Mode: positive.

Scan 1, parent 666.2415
277.1215 , 46 (C19H17O2+)
284.0171 , 21
313.0780 , 32
315.0856 , 28
341.0793 , 110
411.1756 , 23
429.1751 , 36
454.1177 , 23
455.1115 , 24
472.0917 , 23
648.2276 , 1000 (C32H36F2NO11+ (loss of H2O))
649.2328 , 377
650.2355 , 119
651.2695 , 39
Result: C32H38F2NO12+ fits the precursor and fragments; [M+H]+ of C32H37F2NO12. Structure not assigned. Eluted at 491 s.

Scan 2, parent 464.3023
105.0658 , 46
279.1881 , 39
317.2261 , 107 (C24H29+ (loss of C2H13NO6))
328.1882 , 63
335.2361 , 1000 (C24H31O+ (loss of C2H11NO5))
336.2396 , 213
337.1422 , 29
353.2467 , 131 (C24H33O2+ (loss of C2H9NO4))
354.2381 , 35
410.2683 , 455 (C26H36NO3+ (loss of 3 H2O))
411.2670 , 116
428.2771 , 636 (C26H38NO4+ (loss of 2 H2O))
429.2807 , 199
446.2846 , 43
Result: Likely formula C26H41NO6 ([M+H]+, ion C26H42NO6+). Class: Steroids and steroid derivatives. (p = 0.91). Eluted at 847 s.
Structure candidates for C26H41NO6 [M+H]+, most likely first: 7-oxo-glycodeoxycholate, CC(CCC(=O)NCC(=O)O)C1CCC2C3C(=O)CC4CC(O)CCC4(C)C3CC(O)C12C: 0.26; none of these: 0.74

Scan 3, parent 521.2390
103.0497 , 42 (C3H7N2O2+)
114.0518 , 32
120.0776 , 1000 (C3H10N3O2+)
121.0801 , 86
160.1118 , 29
170.0817 , 33
261.1235 , 600 (C14H17N2O3+)
262.1264 , 151
Result: Composition C28H33N4O6+; not identified further. (p = 0.98). Eluted at 408 s.

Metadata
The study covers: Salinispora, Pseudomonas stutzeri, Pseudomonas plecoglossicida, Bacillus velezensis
Mass spectrometer: micrOTOF-Q II
Preparation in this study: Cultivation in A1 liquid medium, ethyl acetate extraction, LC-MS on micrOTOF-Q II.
Run details: extract: ethyl acetate; medium: A1 liquid medium; material: culture extract
Study: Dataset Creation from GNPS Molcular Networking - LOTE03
Keywords: Marine, Bacteria
Repository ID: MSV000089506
